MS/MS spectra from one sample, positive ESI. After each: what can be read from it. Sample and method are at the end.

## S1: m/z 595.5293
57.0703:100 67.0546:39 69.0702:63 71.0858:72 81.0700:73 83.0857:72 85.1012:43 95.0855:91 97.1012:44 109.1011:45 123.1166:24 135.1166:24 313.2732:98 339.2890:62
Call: Ion C37H71O5+, likely [M+H]+ of C37H70O5; structure open. Likely class: Glycerolipids. Confidence 0.98. tR 10.2 min.
Peaks:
- m/z 57.0703 C4H9+
- m/z 67.0546 C5H7+
- m/z 69.0702 C5H9+
- m/z 71.0858 C5H11+
- m/z 81.0700 C6H9+
- m/z 83.0857 C6H11+
- m/z 85.1012 C6H13+
- m/z 95.0855 C7H11+
- m/z 97.1012 C7H13+
- m/z 109.1011 C8H13+
- m/z 123.1166 C9H15+
- m/z 135.1166 C10H15+
- m/z 313.2732 C19H37O3+
- m/z 339.2890 C21H39O3+

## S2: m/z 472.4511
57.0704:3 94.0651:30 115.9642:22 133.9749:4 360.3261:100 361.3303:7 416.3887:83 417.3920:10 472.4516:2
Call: The ion is C32H58NO+. Confidence 0.97. tR 10.0 min.
Peaks:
- m/z 94.0651 C6H8N+
- m/z 360.3261 C24H42NO+
- m/z 416.3887 C28H50NO+
- m/z 472.4516 C32H58NO+ (precursor)

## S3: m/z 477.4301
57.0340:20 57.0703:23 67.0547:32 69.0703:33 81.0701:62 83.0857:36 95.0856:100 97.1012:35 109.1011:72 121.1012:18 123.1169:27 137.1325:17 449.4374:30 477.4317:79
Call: The ion is C31H57O3+. Confidence 0.92. tR 9.6 min.
Peaks:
- m/z 57.0340 C3H5O+
- m/z 57.0703 C4H9+
- m/z 67.0547 C5H7+
- m/z 69.0703 C5H9+
- m/z 81.0701 C6H9+
- m/z 83.0857 C6H11+
- m/z 95.0856 C7H11+
- m/z 97.1012 C7H13+
- m/z 109.1011 C8H13+
- m/z 121.1012 C9H13+
- m/z 123.1169 C9H15+
- m/z 137.1325 C10H17+
- m/z 449.4374 C30H57O2+
- m/z 477.4317 C31H57O3+ (precursor)

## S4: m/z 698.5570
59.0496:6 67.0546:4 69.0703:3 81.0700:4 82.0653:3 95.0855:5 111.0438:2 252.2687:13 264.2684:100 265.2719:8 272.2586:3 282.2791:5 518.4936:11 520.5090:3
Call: [M+H]+ of HexCer 18:1;O2/16:1, C40H75NO8 (rule-based lipid annotation). tR 9.5 min.
Peaks:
- m/z 59.0496 C3H7O+
- m/z 81.0700 C6H9+
- m/z 95.0855 C7H11+
- m/z 252.2687 C17H34N+
- m/z 264.2684 C18H34N+
- m/z 282.2791 C18H36NO+
- m/z 518.4936 C34H64NO2+

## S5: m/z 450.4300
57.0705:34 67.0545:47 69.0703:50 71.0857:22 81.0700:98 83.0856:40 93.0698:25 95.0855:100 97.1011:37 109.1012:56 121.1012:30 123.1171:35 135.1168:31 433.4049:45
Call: The ion is C29H56NO2+. Confidence 0.99. tR 9.6 min.
Peaks:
- m/z 57.0705 C4H9+
- m/z 67.0545 C5H7+
- m/z 69.0703 C5H9+
- m/z 71.0857 C5H11+
- m/z 81.0700 C6H9+
- m/z 83.0856 C6H11+
- m/z 93.0698 C7H9+
- m/z 95.0855 C7H11+
- m/z 97.1011 C7H13+
- m/z 109.1012 C8H13+
- m/z 121.1012 C9H13+
- m/z 123.1171 C9H15+
- m/z 135.1168 C10H15+
- m/z 433.4049 C29H53O2+

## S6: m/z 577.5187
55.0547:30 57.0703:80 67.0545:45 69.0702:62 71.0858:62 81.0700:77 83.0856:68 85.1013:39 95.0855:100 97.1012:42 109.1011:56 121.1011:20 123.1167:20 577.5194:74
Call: The ion is C37H69O4+. Likely class: Glycerolipids. Confidence 1.00. tR 10.1 min.
Peaks:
- m/z 55.0547 C4H7+
- m/z 57.0703 C4H9+
- m/z 67.0545 C5H7+
- m/z 69.0702 C5H9+
- m/z 71.0858 C5H11+
- m/z 81.0700 C6H9+
- m/z 83.0856 C6H11+
- m/z 85.1013 C6H13+
- m/z 95.0855 C7H11+
- m/z 97.1012 C7H13+
- m/z 109.1011 C8H13+
- m/z 121.1011 C9H13+
- m/z 123.1167 C9H15+
- m/z 577.5194 C37H69O4+ (precursor)

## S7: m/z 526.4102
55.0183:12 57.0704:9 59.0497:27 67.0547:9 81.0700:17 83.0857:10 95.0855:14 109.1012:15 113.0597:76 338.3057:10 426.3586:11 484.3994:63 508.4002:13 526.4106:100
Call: Tentative composition C30H56NO6+. Likely class: Fatty Acyls. Confidence 0.72. tR 9.6 min.
Peaks:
- m/z 55.0183 C3H3O+
- m/z 57.0704 C4H9+
- m/z 59.0497 C3H7O+
- m/z 67.0547 C5H7+
- m/z 81.0700 C6H9+
- m/z 83.0857 C6H11+
- m/z 95.0855 C7H11+
- m/z 109.1012 C8H13+
- m/z 113.0597 C6H9O2+
- m/z 338.3057 C21H40NO2+
- m/z 426.3586 C25H48NO4+
- m/z 484.3994 C28H54NO5+
- m/z 508.4002 C30H54NO5+
- m/z 526.4106 C30H56NO6+ (precursor)

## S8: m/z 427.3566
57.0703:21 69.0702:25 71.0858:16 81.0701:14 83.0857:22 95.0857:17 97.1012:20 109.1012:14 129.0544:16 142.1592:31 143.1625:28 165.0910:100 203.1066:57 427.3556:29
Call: The ion is C29H47O2+. Confidence 0.98. tR 9.5 min.
Peaks:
- m/z 57.0703 C4H9+
- m/z 69.0702 C5H9+
- m/z 71.0858 C5H11+
- m/z 81.0701 C6H9+
- m/z 83.0857 C6H11+
- m/z 95.0857 C7H11+
- m/z 97.1012 C7H13+
- m/z 109.1012 C8H13+
- m/z 165.0910 C10H13O2+
- m/z 203.1066 C13H15O2+
- m/z 427.3556 C29H47O2+ (precursor)

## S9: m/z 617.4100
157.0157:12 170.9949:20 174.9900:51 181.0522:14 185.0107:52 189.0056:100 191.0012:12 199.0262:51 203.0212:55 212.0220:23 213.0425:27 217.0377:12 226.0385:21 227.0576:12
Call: Not annotated. tR 9.7 min.

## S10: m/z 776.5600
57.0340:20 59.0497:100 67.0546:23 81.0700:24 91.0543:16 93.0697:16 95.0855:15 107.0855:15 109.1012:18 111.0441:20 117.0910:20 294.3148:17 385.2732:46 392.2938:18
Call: The ion is C45H79NO7P+. Confidence 0.99. tR 9.5 min.
Peaks:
- m/z 57.0340 C3H5O+
- m/z 59.0497 C3H7O+
- m/z 67.0546 C5H7+
- m/z 81.0700 C6H9+
- m/z 91.0543 C7H7+
- m/z 93.0697 C7H9+
- m/z 95.0855 C7H11+
- m/z 107.0855 C8H11+
- m/z 109.1012 C8H13+
- m/z 111.0441 C6H7O2+
- m/z 117.0910 C6H13O2+
- m/z 294.3148 C20H40N+

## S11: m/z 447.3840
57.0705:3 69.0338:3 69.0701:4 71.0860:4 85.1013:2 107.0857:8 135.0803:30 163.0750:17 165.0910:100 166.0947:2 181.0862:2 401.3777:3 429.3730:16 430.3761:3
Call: The ion is C29H51O3+. Confidence 1.00. tR 10.0 min.
Peaks:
- m/z 69.0701 C5H9+
- m/z 71.0860 C5H11+
- m/z 107.0857 C8H11+
- m/z 135.0803 C9H11O+
- m/z 163.0750 C10H11O2+
- m/z 165.0910 C10H13O2+
- m/z 429.3730 C29H49O2+

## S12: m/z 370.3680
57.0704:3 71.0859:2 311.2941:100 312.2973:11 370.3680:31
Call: Ion C23H48NO2+, likely [M]+ of C23H48NO2; structure open. Likely class: Organonitrogen compounds. Confidence 0.96. tR 9.8 min.
Candidates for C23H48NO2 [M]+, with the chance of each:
- Choline stearate, CCCCCCCCCCCCCCCCCC(=O)OCC[N+](C)(C)C 0.56
- other 0.44
Peaks:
- m/z 311.2941 C20H39O2+
- m/z 370.3680 C23H48NO2+ (precursor)

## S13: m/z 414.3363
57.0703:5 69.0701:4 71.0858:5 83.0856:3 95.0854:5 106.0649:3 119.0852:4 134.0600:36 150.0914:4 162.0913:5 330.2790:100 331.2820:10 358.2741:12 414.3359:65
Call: The ion is C27H44NO2+. Confidence 0.95. tR 9.7 min.
Peaks:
- m/z 57.0703 C4H9+
- m/z 69.0701 C5H9+
- m/z 71.0858 C5H11+
- m/z 95.0854 C7H11+
- m/z 119.0852 C9H11+
- m/z 134.0600 C8H8NO+
- m/z 162.0913 C10H12NO+
- m/z 330.2790 C22H36NO+
- m/z 358.2741 C23H36NO2+
- m/z 414.3359 C27H44NO2+ (precursor)

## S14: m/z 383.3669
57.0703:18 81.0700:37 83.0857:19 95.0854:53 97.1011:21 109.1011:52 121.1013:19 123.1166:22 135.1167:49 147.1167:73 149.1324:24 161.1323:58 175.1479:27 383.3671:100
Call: The ion is C28H47+. Confidence 1.00. tR 10.3 min.
Candidates, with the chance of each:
- Campesterol, CC(C)C(C)CCC(C)C1CCC2C3CC=C4CC(O)CCC4(C)C3CCC12C as [M+H-H2O]+ 0.26
- 6alpha-hydroxycampestanol, CC(C)C(C)CCC(C)C1CCC2C3CC(O)C4CC(O)CCC4(C)C3CCC12C as [M+H-2H2O]+ 0.04
- other 0.70
Peaks:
- m/z 57.0703 C4H9+
- m/z 81.0700 C6H9+
- m/z 83.0857 C6H11+
- m/z 95.0854 C7H11+
- m/z 97.1011 C7H13+
- m/z 109.1011 C8H13+
- m/z 121.1013 C9H13+
- m/z 123.1166 C9H15+
- m/z 135.1167 C10H15+
- m/z 147.1167 C11H15+
- m/z 149.1324 C11H17+
- m/z 161.1323 C12H17+
- m/z 175.1479 C13H19+
- m/z 383.3671 C28H47+ (precursor)

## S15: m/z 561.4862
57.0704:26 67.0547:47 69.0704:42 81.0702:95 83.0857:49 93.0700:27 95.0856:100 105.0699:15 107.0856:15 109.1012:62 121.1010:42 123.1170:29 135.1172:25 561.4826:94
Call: Not annotated. tR 9.6 min.

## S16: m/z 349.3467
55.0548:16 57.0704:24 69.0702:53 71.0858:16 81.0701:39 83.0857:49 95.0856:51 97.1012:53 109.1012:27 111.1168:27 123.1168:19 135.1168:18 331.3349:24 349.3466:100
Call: The ion is C24H45O+. Likely class: Fatty Acyls. Confidence 1.00. tR 9.5 min.
Peaks:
- m/z 55.0548 C4H7+
- m/z 57.0704 C4H9+
- m/z 69.0702 C5H9+
- m/z 71.0858 C5H11+
- m/z 81.0701 C6H9+
- m/z 83.0857 C6H11+
- m/z 95.0856 C7H11+
- m/z 97.1012 C7H13+
- m/z 109.1012 C8H13+
- m/z 111.1168 C8H15+
- m/z 123.1168 C9H15+
- m/z 135.1168 C10H15+
- m/z 331.3349 C24H43+
- m/z 349.3466 C24H45O+ (precursor)

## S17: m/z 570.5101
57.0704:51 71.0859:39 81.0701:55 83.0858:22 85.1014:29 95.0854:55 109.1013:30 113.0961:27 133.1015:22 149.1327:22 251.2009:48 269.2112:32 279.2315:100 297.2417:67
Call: Ion C34H68NO5+, likely [M+NH4]+ of C34H64O5; structure open. Confidence 0.94. tR 9.9 min.
Peaks:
- m/z 57.0704 C4H9+
- m/z 71.0859 C5H11+
- m/z 81.0701 C6H9+
- m/z 83.0858 C6H11+
- m/z 85.1014 C6H13+
- m/z 95.0854 C7H11+
- m/z 109.1013 C8H13+
- m/z 113.0961 C7H13O+
- m/z 133.1015 C10H13+
- m/z 149.1327 C11H17+
- m/z 251.2009 C16H27O2+
- m/z 269.2112 C16H29O3+
- m/z 279.2315 C18H31O2+
- m/z 297.2417 C18H33O3+

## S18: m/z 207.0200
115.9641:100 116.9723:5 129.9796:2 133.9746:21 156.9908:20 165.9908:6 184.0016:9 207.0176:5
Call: Unknown. tR 9.7 min.

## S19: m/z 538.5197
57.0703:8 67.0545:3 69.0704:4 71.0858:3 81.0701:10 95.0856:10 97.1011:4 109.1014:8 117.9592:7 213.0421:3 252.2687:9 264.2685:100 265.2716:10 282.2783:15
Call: Cer 18:1;O2/16:0, C34H67NO3, [M+H]+; ceramide by its class-specific fragments. tR 9.7 min.
Peaks:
- m/z 57.0703 C4H9+
- m/z 81.0701 C6H9+
- m/z 95.0856 C7H11+
- m/z 109.1014 C8H13+
- m/z 252.2687 C17H34N+
- m/z 264.2685 C18H34N+
- m/z 282.2783 C18H36NO+

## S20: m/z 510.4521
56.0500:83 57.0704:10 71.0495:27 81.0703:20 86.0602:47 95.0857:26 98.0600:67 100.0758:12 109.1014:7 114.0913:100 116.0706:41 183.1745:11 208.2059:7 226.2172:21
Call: Formula only (level 4): ion C31H60NO4+; adduct uncertain. tR 9.8 min.
Peaks:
- m/z 56.0500 C3H6N+
- m/z 57.0704 C4H9+
- m/z 71.0495 C4H7O+
- m/z 81.0703 C6H9+
- m/z 86.0602 C4H8NO+
- m/z 95.0857 C7H11+
- m/z 98.0600 C5H8NO+
- m/z 100.0758 C5H10NO+
- m/z 109.1014 C8H13+
- m/z 114.0913 C6H12NO+
- m/z 116.0706 C5H10NO2+
- m/z 183.1745 C12H23O+
- m/z 208.2059 C14H26N+
- m/z 226.2172 C14H28NO+

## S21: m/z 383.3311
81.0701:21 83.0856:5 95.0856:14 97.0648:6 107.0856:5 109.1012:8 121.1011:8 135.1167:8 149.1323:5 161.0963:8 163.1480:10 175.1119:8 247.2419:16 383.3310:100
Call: Ion C27H43O+, likely [M+H]+ of C27H42O; structure open. Likely class: Steroids and steroid derivatives. Confidence 0.82. tR 9.7 min.
Candidates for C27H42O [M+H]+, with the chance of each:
- 3,5-cholestadien-7-one, CC(C)CCCC(C)C1CCC2C3C(=O)C=C4C=CCCC4(C)C3CCC12C 0.20
- CC(C)CCCC(C)C1CCC2C3=CC=C4CC(=O)CCC4(C)C3CCC21C 0.18
- other 0.62
Peaks:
- m/z 81.0701 C6H9+
- m/z 83.0856 C6H11+
- m/z 95.0856 C7H11+
- m/z 97.0648 C6H9O+
- m/z 107.0856 C8H11+
- m/z 109.1012 C8H13+
- m/z 121.1011 C9H13+
- m/z 135.1167 C10H15+
- m/z 149.1323 C11H17+
- m/z 161.0963 C11H13O+
- m/z 163.1480 C12H19+
- m/z 175.1119 C12H15O+
- m/z 247.2419 C18H31+
- m/z 383.3310 C27H43O+ (precursor)

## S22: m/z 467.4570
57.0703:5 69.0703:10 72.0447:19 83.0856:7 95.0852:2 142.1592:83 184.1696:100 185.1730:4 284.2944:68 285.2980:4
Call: The ion is C29H59N2O2+. This ion alone may not settle the call. Confidence 0.93. tR 9.6 min.
Peaks:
- m/z 57.0703 C4H9+
- m/z 69.0703 C5H9+
- m/z 72.0447 C3H6NO+
- m/z 83.0856 C6H11+
- m/z 142.1592 C9H20N+
- m/z 184.1696 C11H22NO+
- m/z 284.2944 C18H38NO+

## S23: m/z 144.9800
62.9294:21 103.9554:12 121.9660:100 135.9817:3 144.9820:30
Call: Not annotated. tR 10.2 min.

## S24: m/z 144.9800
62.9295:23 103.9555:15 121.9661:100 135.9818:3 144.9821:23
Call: Unknown. tR 9.7 min.

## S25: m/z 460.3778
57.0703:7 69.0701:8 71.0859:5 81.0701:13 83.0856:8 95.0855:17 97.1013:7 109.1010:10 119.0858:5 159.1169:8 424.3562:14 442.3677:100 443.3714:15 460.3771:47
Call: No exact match. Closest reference: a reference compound, C=C(C)C1CCC2(C)C(CCC3C4(C)CCC(C)(C)C(O)C4CCC32C)C1(C)CCC(=O)O ([M+H]+ 459.3833), shifted by +0.9952 (+N -CH). (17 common, 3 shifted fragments) So [M+H]+ of C29H49NO3. The formula is firmer than the structure. tR 10.1 min.
Peaks:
- m/z 57.0703 C4H9+
- m/z 69.0701 C5H9+
- m/z 81.0701 C6H9+
- m/z 83.0856 C6H11+
- m/z 95.0855 C7H11+
- m/z 109.1010 C8H13+
- m/z 119.0858 C9H11+
- m/z 424.3562 C29H46NO+
- m/z 442.3677 C29H48NO2+
- m/z 460.3771 C29H50NO3+ (precursor)

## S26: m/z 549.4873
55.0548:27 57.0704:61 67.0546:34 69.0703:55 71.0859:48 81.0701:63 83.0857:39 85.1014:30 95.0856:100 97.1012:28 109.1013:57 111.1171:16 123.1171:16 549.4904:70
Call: The ion is C35H65O4+. Likely class: Glycerolipids. Confidence 1.00. tR 9.8 min.
Peaks:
- m/z 55.0548 C4H7+
- m/z 57.0704 C4H9+
- m/z 67.0546 C5H7+
- m/z 69.0703 C5H9+
- m/z 71.0859 C5H11+
- m/z 81.0701 C6H9+
- m/z 83.0857 C6H11+
- m/z 85.1014 C6H13+
- m/z 95.0856 C7H11+
- m/z 97.1012 C7H13+
- m/z 109.1013 C8H13+
- m/z 111.1171 C8H15+
- m/z 123.1171 C9H15+
- m/z 549.4904 C35H65O4+ (precursor)

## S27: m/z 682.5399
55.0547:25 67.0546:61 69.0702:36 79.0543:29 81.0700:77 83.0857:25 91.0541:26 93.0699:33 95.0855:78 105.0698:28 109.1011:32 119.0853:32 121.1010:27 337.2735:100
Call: C43H68O5, [M+NH4]+: DG 18:2_22:6 or an isomer (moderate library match). tR 10.1 min.
Peaks:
- m/z 79.0543 C6H7+
- m/z 81.0700 C6H9+
- m/z 83.0857 C6H11+
- m/z 93.0699 C7H9+
- m/z 95.0855 C7H11+
- m/z 105.0698 C8H9+
- m/z 109.1011 C8H13+
- m/z 119.0853 C9H11+
- m/z 121.1010 C9H13+
- m/z 337.2735 C21H37O3+

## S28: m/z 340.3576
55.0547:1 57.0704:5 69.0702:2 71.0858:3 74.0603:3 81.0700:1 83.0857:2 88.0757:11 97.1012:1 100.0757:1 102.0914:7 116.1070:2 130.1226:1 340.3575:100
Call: The ion is C22H46NO+. Likely class: Fatty Acyls. Confidence 1.00. tR 9.5 min.
Peaks:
- m/z 55.0547 C4H7+
- m/z 57.0704 C4H9+
- m/z 69.0702 C5H9+
- m/z 71.0858 C5H11+
- m/z 74.0603 C3H8NO+
- m/z 81.0700 C6H9+
- m/z 83.0857 C6H11+
- m/z 88.0757 C4H10NO+
- m/z 97.1012 C7H13+
- m/z 100.0757 C5H10NO+
- m/z 102.0914 C5H12NO+
- m/z 116.1070 C6H14NO+
- m/z 130.1226 C7H16NO+
- m/z 340.3575 C22H46NO+ (precursor)

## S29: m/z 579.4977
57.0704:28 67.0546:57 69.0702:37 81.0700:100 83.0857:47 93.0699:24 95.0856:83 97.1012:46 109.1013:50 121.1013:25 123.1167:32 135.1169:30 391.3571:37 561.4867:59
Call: The ion is C36H67O5+. Confidence 0.96. tR 9.5 min.
Peaks:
- m/z 57.0704 C4H9+
- m/z 67.0546 C5H7+
- m/z 69.0702 C5H9+
- m/z 81.0700 C6H9+
- m/z 83.0857 C6H11+
- m/z 93.0699 C7H9+
- m/z 95.0856 C7H11+
- m/z 97.1012 C7H13+
- m/z 109.1013 C8H13+
- m/z 121.1013 C9H13+
- m/z 123.1167 C9H15+
- m/z 135.1169 C10H15+
- m/z 391.3571 C26H47O2+
- m/z 561.4867 C36H65O4+

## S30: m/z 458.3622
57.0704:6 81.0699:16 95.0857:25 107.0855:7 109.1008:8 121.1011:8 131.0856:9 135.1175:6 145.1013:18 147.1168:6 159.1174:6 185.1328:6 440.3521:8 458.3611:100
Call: The ion is C29H48NO3+. Confidence 0.97. tR 10.1 min.
Peaks:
- m/z 57.0704 C4H9+
- m/z 81.0699 C6H9+
- m/z 95.0857 C7H11+
- m/z 107.0855 C8H11+
- m/z 109.1008 C8H13+
- m/z 121.1011 C9H13+
- m/z 131.0856 C10H11+
- m/z 135.1175 C10H15+
- m/z 145.1013 C11H13+
- m/z 147.1168 C11H15+
- m/z 159.1174 C12H15+
- m/z 185.1328 C14H17+
- m/z 440.3521 C29H46NO2+
- m/z 458.3611 C29H48NO3+ (precursor)

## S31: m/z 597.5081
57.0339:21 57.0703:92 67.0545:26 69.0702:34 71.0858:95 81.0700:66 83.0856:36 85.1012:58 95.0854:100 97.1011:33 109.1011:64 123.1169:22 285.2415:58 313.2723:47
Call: Ion C36H69O6+, likely [M+H]+ of C36H68O6; structure open. Likely class: Glycerolipids. Confidence 0.93. tR 10.3 min.
Peaks:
- m/z 57.0339 C3H5O+
- m/z 57.0703 C4H9+
- m/z 67.0545 C5H7+
- m/z 69.0702 C5H9+
- m/z 71.0858 C5H11+
- m/z 81.0700 C6H9+
- m/z 83.0856 C6H11+
- m/z 85.1012 C6H13+
- m/z 95.0854 C7H11+
- m/z 97.1011 C7H13+
- m/z 109.1011 C8H13+
- m/z 123.1169 C9H15+
- m/z 285.2415 C17H33O3+
- m/z 313.2723 C19H37O3+

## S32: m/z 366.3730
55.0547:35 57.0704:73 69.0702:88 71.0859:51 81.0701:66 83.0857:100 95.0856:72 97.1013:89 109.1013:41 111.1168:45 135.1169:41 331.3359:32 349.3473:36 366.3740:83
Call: The ion is C24H48NO+. Confidence 1.00. tR 9.5 min.
Peaks:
- m/z 55.0547 C4H7+
- m/z 57.0704 C4H9+
- m/z 69.0702 C5H9+
- m/z 71.0859 C5H11+
- m/z 81.0701 C6H9+
- m/z 83.0857 C6H11+
- m/z 95.0856 C7H11+
- m/z 97.1013 C7H13+
- m/z 109.1013 C8H13+
- m/z 111.1168 C8H15+
- m/z 135.1169 C10H15+
- m/z 331.3359 C24H43+
- m/z 349.3473 C24H45O+
- m/z 366.3740 C24H48NO+ (precursor)

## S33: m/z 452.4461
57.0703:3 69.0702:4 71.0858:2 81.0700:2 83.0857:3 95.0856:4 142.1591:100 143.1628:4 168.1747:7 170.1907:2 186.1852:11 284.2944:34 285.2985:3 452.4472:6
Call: Tentative composition C29H58NO2+. Confidence 0.70. tR 9.8 min.
Peaks:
- m/z 142.1591 C9H20N+
- m/z 168.1747 C11H22N+
- m/z 186.1852 C11H24NO+
- m/z 284.2944 C18H38NO+
- m/z 452.4472 C29H58NO2+ (precursor)

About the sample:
Species: Mus musculus
MS platform: Q Exactive
Strain: C57BL/6N
Treatment: control (no sleep deprivation)
Health: healthy
Material: serum
Extract: methanol-water (4:1)
Method: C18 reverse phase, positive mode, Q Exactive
Dataset: ONR Primary - plasma
Tags: sleep, GNPS, plasma, metabolomics
